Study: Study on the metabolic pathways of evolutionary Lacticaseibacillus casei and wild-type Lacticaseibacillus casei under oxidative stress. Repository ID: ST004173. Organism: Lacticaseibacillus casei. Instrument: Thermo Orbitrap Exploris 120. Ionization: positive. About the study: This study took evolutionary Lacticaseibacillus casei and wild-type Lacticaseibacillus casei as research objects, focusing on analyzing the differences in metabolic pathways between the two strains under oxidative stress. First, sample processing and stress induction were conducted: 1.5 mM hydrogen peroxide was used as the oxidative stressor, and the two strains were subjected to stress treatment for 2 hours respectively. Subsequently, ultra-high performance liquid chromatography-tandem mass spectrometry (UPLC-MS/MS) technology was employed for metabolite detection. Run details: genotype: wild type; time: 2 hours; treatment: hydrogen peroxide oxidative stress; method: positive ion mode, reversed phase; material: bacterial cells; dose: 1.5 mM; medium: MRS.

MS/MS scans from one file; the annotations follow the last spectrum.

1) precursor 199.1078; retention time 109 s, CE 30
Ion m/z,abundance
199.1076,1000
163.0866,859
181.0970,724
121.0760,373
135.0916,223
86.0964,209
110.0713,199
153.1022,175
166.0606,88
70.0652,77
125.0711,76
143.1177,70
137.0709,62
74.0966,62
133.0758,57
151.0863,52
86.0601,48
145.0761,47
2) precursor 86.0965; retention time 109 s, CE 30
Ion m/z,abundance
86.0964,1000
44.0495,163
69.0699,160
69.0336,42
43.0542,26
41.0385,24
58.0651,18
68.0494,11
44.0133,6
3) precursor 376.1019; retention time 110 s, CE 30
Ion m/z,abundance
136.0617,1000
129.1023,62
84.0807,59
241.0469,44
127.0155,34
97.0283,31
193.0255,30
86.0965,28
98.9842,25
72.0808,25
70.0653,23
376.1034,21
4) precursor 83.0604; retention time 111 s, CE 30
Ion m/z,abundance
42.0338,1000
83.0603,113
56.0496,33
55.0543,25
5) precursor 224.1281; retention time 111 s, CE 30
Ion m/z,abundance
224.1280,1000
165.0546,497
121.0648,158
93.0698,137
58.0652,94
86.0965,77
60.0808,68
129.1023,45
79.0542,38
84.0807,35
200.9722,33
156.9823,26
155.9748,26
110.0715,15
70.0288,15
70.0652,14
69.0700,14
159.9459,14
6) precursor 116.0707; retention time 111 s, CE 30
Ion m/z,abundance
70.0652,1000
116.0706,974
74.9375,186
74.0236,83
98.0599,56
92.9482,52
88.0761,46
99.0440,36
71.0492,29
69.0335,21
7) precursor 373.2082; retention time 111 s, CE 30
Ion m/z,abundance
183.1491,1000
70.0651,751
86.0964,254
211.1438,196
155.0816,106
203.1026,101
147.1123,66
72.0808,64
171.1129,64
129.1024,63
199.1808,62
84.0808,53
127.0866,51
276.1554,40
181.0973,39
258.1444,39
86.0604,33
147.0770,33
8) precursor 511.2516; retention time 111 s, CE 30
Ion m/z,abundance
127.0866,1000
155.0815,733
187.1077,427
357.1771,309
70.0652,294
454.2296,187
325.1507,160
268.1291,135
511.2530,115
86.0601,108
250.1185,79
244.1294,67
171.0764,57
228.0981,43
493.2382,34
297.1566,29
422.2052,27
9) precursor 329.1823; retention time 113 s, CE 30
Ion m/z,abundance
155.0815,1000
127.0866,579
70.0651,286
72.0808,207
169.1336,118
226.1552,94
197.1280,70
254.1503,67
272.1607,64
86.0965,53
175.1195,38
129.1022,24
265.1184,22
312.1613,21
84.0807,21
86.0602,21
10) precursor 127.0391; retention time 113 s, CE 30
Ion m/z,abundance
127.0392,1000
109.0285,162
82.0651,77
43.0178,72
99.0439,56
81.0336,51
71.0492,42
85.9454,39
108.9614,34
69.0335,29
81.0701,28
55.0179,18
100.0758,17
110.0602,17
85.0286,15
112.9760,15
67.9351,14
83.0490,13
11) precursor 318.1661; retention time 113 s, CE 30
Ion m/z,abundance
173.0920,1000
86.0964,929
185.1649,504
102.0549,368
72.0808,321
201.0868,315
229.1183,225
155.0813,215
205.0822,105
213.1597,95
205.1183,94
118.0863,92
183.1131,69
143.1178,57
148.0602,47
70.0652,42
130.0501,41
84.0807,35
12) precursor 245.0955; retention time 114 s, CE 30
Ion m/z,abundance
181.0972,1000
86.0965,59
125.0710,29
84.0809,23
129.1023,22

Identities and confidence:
1 (199.1078): Composition C9H15N2O3+; not identified further. Likely class: Diazines. Confidence 1.00.
Assigned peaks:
  199.1076 C9H15N2O3+ precursor
  181.0970 C9H13N2O2+ (loss of H2O)
  163.0866 C9H11N2O+ (loss of 2 H2O)
  153.1022 C8H13N2O+ (loss of CH2O2)
  151.0863 C8H11N2O+ (loss of CH4O2)
  145.0761 C9H9N2+ (loss of 3 H2O)
  143.1177 C7H15N2O+ (loss of C2O2)
  137.0709 C7H9N2O+ (loss of C2H6O2)
  135.0916 C8H11N2+ (loss of CH2O2 + H2O)
  133.0758 C8H9N2+ (loss of CH6O3)
  125.0711 C6H9N2O+ (loss of C3H6O2)
  121.0760 C7H9N2+ (loss of C2H6O3)
  86.0964 C5H12N+
  86.0601 C4H8NO+
  74.0966 C4H12N+
  70.0652 C4H8N+
2 (86.0965): Composition C5H12N+; not identified further.
Assigned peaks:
  86.0964 C5H12N+ precursor
  69.0699 C5H9+ (loss of NH3)
  58.0651 C3H8N+ (loss of C2H4)
  44.0495 C2H6N+ (loss of C3H6)
  43.0542 C3H7+ (loss of C2H5N)
  41.0385 C3H5+ (loss of C2H7N)
3 (376.1019): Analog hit: 3'-AMP | Nc1ncnc2c1ncn2C1OC(CO)C(OP(=O)(O)O)C1O | [M+H]+ | delta +28.0313 | +C2H4. So [M+H]+ of C12H18N5O7P. The scaffold is a hypothesis.
Assigned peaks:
  376.1034 C12H19N5O7P+ precursor
  241.0469 C7H14O7P+
  193.0255 C6H10O5P+
  136.0617 C5H6N5+
  127.0155 C2H8O4P+
  98.9842 H4O4P+
  97.0283 C5H5O2+
4 (83.0604): Composition C4H7N2+; not identified further.
Assigned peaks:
  83.0603 C4H7N2+ precursor
  42.0338 C2H4N+ (loss of C2H3N)
5 (224.1281): Composition C12H18NO3+; not identified further. Confidence 1.00.
Assigned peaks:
  224.1280 C12H18NO3+ precursor
  165.0546 C9H9O3+ (loss of C3H9N)
  121.0648 C8H9O+
  93.0698 C7H9+
  86.0965 C5H12N+
  84.0807 C5H10N+
  79.0542 C6H7+
  60.0808 C3H10N+
  58.0652 C3H8N+
6 (116.0707): Composition C5H10NO2+; not identified further. May be an in-source fragment.
Assigned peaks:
  116.0706 C5H10NO2+ precursor
  98.0599 C5H8NO+ (loss of H2O)
  88.0761 C4H10NO+ (loss of CO)
  74.0236 C2H4NO2+ (loss of C3H6)
  70.0652 C4H8N+ (loss of CH2O2)
7 (373.2082): Ion C16H29N4O6+, likely [M+H]+ of C16H28N4O6; structure open. Likely class: Polypeptides. Confidence 0.98.
Chance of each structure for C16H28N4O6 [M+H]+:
  CCC(C)C(NC(=O)C1CCCN1)C(=O)NCC(=O)NC(CO)C(=O)O (in silico), p=11%
  CC(C)CC(NC(=O)C1CCCN1)C(=O)NCC(=O)NC(CO)C(=O)O (in silico), p=3%
  other, p=86%
Assigned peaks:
  211.1438 C11H19N2O2+
  203.1026 C8H15N2O4+
  199.1808 C11H23N2O+
  183.1491 C10H19N2O+
  171.1129 C8H15N2O2+
  155.0816 C7H11N2O2+
  147.1123 C6H15N2O2+
  129.1024 C6H13N2O+
  127.0866 C6H11N2O+
  86.0964 C5H12N+
  84.0808 C5H10N+
  72.0808 C4H10N+
  70.0651 C4H8N+
8 (511.2516): Composition C22H35N6O8+; not identified further. Confidence 1.00.
Assigned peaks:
  511.2530 C22H35N6O8+ precursor
  454.2296 C20H32N5O7+ (loss of C2H3NO)
  357.1771 C15H25N4O6+
  325.1507 C14H21N4O5+
  268.1291 C12H18N3O4+
  250.1185 C12H16N3O3+
  244.1294 C10H18N3O4+
  228.0981 C9H14N3O4+
  187.1077 C8H15N2O3+
  171.0764 C7H11N2O3+
  155.0815 C7H11N2O2+
  127.0866 C6H11N2O+
  86.0601 C4H8NO+
  70.0652 C4H8N+
9 (329.1823): Ion C14H25N4O5+, likely [M+H]+ of C14H24N4O5; structure open. Likely class: Polypeptides.
Chance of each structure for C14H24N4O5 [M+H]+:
  CC(C)C(NC(=O)C1CCCN1C(=O)CN)C(=O)NCC(=O)O (in silico), p=20%
  other, p=80%
Assigned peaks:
  272.1607 C12H22N3O4+ (loss of C2H3NO)
  254.1503 C12H20N3O3+ (loss of C2H5NO2)
  226.1552 C11H20N3O2+
  197.1280 C10H17N2O2+
  169.1336 C9H17N2O+
  155.0815 C7H11N2O2+
  127.0866 C6H11N2O+
  86.0965 C5H12N+
  72.0808 C4H10N+
  70.0651 C4H8N+
10 (127.0391): Composition C6H7O3+; not identified further. Confidence 1.00.
Assigned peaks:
  127.0392 C6H7O3+ precursor
  109.0285 C6H5O2+ (loss of H2O)
  99.0439 C5H7O2+ (loss of CO)
  85.0286 C4H5O2+ (loss of C2H2O)
  83.0490 C5H7O+ (loss of CO2)
  81.0336 C5H5O+ (loss of CH2O2)
  71.0492 C4H7O+ (loss of C2O2)
  69.0335 C4H5O+ (loss of C2H2O2)
  55.0179 C3H3O+ (loss of C3H4O2)
  43.0178 C2H3O+ (loss of C4H4O2)
11 (318.1661): Ion C13H24N3O6+, likely [M+H]+ of C13H23N3O6; structure open. Confidence 0.99.
Chance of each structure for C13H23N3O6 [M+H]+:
  Ala-Glu-Val, CC(N)C(=O)NC(CCC(=O)O)C(=O)NC(C(=O)O)C(C)C, p=32%
  other, p=68%
Assigned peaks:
  229.1183 C10H17N2O4+ (loss of C3H7NO2)
  213.1597 C11H21N2O2+
  205.1183 C8H17N2O4+
  205.0822 C7H13N2O5+
  201.0868 C8H13N2O4+
  185.1649 C10H21N2O+
  183.1131 C9H15N2O2+
  173.0920 C7H13N2O3+
  155.0813 C7H11N2O2+
  148.0602 C5H10NO4+
  143.1178 C7H15N2O+
  130.0501 C5H8NO3+
  118.0863 C5H12NO2+
  102.0549 C4H8NO2+
  86.0964 C5H12N+
  72.0808 C4H10N+
  70.0652 C4H8N+
12 (245.0955): Composition C10H17N2O3S+; not identified further. Likely class: Carboxylic acids and derivatives.
Assigned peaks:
  181.0972 C9H13N2O2+ (loss of CH4OS)
  86.0965 C5H12N+
